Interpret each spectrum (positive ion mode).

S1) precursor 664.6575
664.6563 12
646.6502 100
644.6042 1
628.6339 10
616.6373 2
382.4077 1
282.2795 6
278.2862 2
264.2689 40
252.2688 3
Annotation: ceramide; Cer 18:1;O2/25:0; C43H85NO3; [M+H]+. Double-bond positions are not determined. Retention 542 s.
Peaks: 264.2689 C18H34N+ | 282.2795 C18H36NO+ | 646.6502 C43H84NO2+ (loss of H2O) | 664.6563 C43H86NO3+ precursor

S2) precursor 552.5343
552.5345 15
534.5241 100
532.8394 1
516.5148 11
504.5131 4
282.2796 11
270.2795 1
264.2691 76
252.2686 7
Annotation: Cer 18:1;O2/17:0, C35H69NO3, [M+H]+; ceramide by its class-specific fragments. Retention 424 s.
Peaks: 252.2686 C17H34N+ | 264.2691 C18H34N+ | 282.2796 C18H36NO+ | 516.5148 C35H66NO+ (loss of 2 H2O) | 534.5241 C35H68NO2+ (loss of H2O) | 552.5345 C35H70NO3+ precursor

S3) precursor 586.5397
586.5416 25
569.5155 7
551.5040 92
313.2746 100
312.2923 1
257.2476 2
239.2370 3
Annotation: Head-group and chain ions give diacylglycerol: DG 16:0_16:0, C35H68O5, [M+NH4]+. Retention 469 s.
Peaks: 313.2746 C19H37O3+ | 551.5040 C35H67O4+ (loss of H2O + NH3) | 569.5155 C35H69O5+ (loss of NH3) | 586.5416 C35H72NO5+ precursor

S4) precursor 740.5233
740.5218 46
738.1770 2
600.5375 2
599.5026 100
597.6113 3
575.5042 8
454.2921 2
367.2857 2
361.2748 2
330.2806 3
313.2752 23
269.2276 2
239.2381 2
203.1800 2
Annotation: [M+H]+ of PE 36:4, C41H74NO8P (rule-based lipid annotation). Only the total of carbons and double bonds is known. Retention 382 s.
Peaks: 313.2752 C19H37O3+ | 575.5042 C37H67O4+ (loss of C4H8NO4P) | 599.5026 C39H67O4+ (loss of C2H8NO4P) | 740.5218 C41H75NO8P+ precursor

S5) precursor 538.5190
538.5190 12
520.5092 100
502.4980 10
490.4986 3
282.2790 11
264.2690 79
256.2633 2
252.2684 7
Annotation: [M+H]+ of Cer 18:1;O2/16:0, C34H67NO3 (rule-based lipid annotation). Retention 409 s.
Peaks: 252.2684 C17H34N+ | 264.2690 C18H34N+ | 282.2790 C18H36NO+ | 502.4980 C34H64NO+ (loss of 2 H2O) | 520.5092 C34H66NO2+ (loss of H2O) | 538.5190 C34H68NO3+ precursor

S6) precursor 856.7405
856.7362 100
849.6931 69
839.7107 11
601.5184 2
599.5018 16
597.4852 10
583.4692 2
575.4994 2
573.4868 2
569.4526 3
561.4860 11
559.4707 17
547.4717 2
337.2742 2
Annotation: triacylglycerol; TG 51:5; C54H94O6; [M+NH4]+. Retention 592 s.
Peaks: 559.4707 C36H63O4+ | 561.4860 C36H65O4+ | 597.4852 C39H65O4+ | 599.5018 C39H67O4+ | 839.7107 C54H95O6+ (loss of NH3) | 856.7362 C54H98NO6+ precursor

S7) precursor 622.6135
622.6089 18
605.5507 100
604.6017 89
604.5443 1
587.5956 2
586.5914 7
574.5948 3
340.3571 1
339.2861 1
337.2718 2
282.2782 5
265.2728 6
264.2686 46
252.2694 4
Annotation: Cer 18:1;O2/22:0, C40H79NO3, [M+H]+; ceramide by its class-specific fragments. Retention 507 s.
Peaks: 264.2686 C18H34N+ | 282.2782 C18H36NO+ | 586.5914 C40H76NO+ (loss of 2 H2O) | 604.6017 C40H78NO2+ (loss of H2O) | 622.6089 C40H80NO3+ precursor

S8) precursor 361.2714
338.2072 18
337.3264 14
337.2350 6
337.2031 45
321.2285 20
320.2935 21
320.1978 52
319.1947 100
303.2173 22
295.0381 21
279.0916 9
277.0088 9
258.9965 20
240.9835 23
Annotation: Unassigned. Retention 116 s.

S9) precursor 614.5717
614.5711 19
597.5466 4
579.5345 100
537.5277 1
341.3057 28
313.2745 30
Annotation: Head-group and chain ions give diacylglycerol: DG 16:0_18:0, C37H72O5, [M+NH4]+. Retention 502 s.
Peaks: 313.2745 C19H37O3+ | 341.3057 C21H41O3+ | 579.5345 C37H71O4+ (loss of H2O + NH3) | 614.5711 C37H76NO5+ precursor

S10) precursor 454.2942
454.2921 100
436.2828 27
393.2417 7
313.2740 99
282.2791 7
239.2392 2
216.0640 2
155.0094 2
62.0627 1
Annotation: [M+H]+ of LPE 16:0, C21H44NO7P (rule-based lipid annotation). Branching and the place of the chain on the backbone are not determined. Retention 105 s.
Peaks: 282.2791 C18H36NO+ (loss of C3H9O6P) | 313.2740 C19H37O3+ (loss of C2H8NO4P) | 393.2417 C19H38O6P+ (loss of C2H7NO) | 436.2828 C21H43NO6P+ (loss of H2O) | 454.2921 C21H45NO7P+ precursor

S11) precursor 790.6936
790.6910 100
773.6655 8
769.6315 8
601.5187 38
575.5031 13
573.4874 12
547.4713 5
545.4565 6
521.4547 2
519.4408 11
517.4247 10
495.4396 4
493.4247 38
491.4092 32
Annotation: [M+NH4]+ of TG 46:3, C49H88O6 (rule-based lipid annotation). Retention 575 s.
Peaks: 491.4092 C31H55O4+ | 493.4247 C31H57O4+ | 495.4396 C31H59O4+ | 517.4247 C33H57O4+ | 519.4408 C33H59O4+ | 521.4547 C33H61O4+ | 545.4565 C35H61O4+ | 547.4713 C35H63O4+ | 573.4874 C37H65O4+ | 575.5031 C37H67O4+ | 601.5187 C39H69O4+ (loss of C10H23NO2) | 773.6655 C49H89O6+ (loss of NH3) | 790.6910 C49H92NO6+ precursor

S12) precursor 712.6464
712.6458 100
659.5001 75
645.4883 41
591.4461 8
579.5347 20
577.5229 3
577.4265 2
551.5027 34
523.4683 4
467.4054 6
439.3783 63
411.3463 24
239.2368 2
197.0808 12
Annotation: Lipid: TG 40:0 (C43H82O6, [M+NH4]+). Retention 568 s.
Peaks: 197.0808 C10H13O4+ | 411.3463 C25H47O4+ | 439.3783 C27H51O4+ | 551.5027 C35H67O4+ (loss of C8H19NO2) | 579.5347 C37H71O4+ (loss of C6H15NO2) | 712.6458 C43H86NO6+ precursor

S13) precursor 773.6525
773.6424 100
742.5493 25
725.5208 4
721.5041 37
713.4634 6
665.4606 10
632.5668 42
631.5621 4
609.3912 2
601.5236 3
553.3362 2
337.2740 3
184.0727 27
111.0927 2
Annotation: SM 39:1;O2, C44H89N2O6P, [M+H]+; sphingomyelin by its class-specific fragments. Retention 453 s.
Peaks: 111.0927 C6H11N2+ | 184.0727 C5H15NO4P+ | 337.2740 C21H37O3+

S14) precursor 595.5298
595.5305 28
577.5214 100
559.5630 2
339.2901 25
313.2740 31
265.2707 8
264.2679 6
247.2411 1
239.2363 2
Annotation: Ion formula probably C37H71O5+. Retention 475 s.
Peaks: 313.2740 C19H37O3+ | 339.2901 C21H39O3+ | 577.5214 C37H69O4+ (loss of H2O) | 595.5305 C37H71O5+ precursor

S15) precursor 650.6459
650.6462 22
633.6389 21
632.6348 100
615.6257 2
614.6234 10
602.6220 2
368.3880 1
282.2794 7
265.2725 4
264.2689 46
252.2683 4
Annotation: Fragments are those of a ceramide. Mass fits Cer 18:1;O2/24:0, C42H83NO3, as [M+H]+. Retention 535 s.
Peaks: 252.2683 C17H34N+ | 264.2689 C18H34N+ | 282.2794 C18H36NO+ | 614.6234 C42H80NO+ (loss of 2 H2O) | 632.6348 C42H82NO2+ (loss of H2O) | 650.6462 C42H84NO3+ precursor

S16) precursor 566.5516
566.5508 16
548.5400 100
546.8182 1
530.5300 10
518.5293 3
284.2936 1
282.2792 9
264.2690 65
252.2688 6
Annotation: Level 3: Cer 18:1;O2/18:0 | C36H71NO3 | [M+H]+. Double-bond positions are not determined. Retention 445 s.
Peaks: 252.2688 C17H34N+ | 264.2690 C18H34N+ | 282.2792 C18H36NO+ | 530.5300 C36H68NO+ (loss of 2 H2O) | 548.5400 C36H70NO2+ (loss of H2O) | 566.5508 C36H72NO3+ precursor

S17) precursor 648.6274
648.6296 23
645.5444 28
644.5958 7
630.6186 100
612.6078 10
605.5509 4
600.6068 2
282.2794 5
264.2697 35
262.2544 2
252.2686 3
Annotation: Lipid: Cer 18:1;O2/24:1 (C42H81NO3, [M+H]+). Retention 508 s.
Peaks: 264.2697 C18H34N+ | 282.2794 C18H36NO+ | 612.6078 C42H78NO+ (loss of 2 H2O) | 630.6186 C42H80NO2+ (loss of H2O) | 648.6296 C42H82NO3+ precursor

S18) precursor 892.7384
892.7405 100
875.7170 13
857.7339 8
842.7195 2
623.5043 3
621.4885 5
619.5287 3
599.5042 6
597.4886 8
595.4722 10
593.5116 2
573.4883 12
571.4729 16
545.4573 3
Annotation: Level 3: TG 54:8 | C57H94O6 | [M+NH4]+. Retention 580 s.
Peaks: 545.4573 C35H61O4+ | 571.4729 C37H63O4+ | 573.4883 C37H65O4+ | 593.5116 C37H69O5+ | 595.4722 C39H63O4+ | 597.4886 C39H65O4+ | 599.5042 C39H67O4+ | 619.5287 C39H71O5+ | 621.4885 C41H65O4+ | 623.5043 C41H67O4+ | 842.7195 C53H96NO6+ (loss of C4H2) | 875.7170 C57H95O6+ (loss of NH3) | 892.7405 C57H98NO6+ precursor

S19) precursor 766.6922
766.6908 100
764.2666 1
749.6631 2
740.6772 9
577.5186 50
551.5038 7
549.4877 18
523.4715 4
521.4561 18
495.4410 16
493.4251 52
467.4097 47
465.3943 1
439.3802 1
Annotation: Level 3: TG 44:1 | C47H88O6 | [M+NH4]+. Retention 584 s.
Peaks: 467.4097 C29H55O4+ | 493.4251 C31H57O4+ | 495.4410 C31H59O4+ | 521.4561 C33H61O4+ | 523.4715 C33H63O4+ | 549.4877 C35H65O4+ | 551.5038 C35H67O4+ | 577.5186 C37H69O4+ (loss of C10H23NO2) | 740.6772 C45H90NO6+ (loss of C2H2) | 766.6908 C47H92NO6+ precursor

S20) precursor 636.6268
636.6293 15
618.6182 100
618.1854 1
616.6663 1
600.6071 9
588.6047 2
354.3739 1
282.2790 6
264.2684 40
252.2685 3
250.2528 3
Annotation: Fragments are those of a ceramide. Mass fits Cer 18:1;O2/23:0, C41H81NO3, as [M+H]+. Retention 522 s.
Peaks: 264.2684 C18H34N+ | 282.2790 C18H36NO+ | 600.6071 C41H78NO+ (loss of 2 H2O) | 618.6182 C41H80NO2+ (loss of H2O) | 636.6293 C41H82NO3+ precursor

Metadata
Species: Rattus norvegicus
Preparation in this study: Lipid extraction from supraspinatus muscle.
Time: 30 days after surgery
Material: supraspinatus muscle
Setting: right shoulder
Health: rotator cuff tear
Title: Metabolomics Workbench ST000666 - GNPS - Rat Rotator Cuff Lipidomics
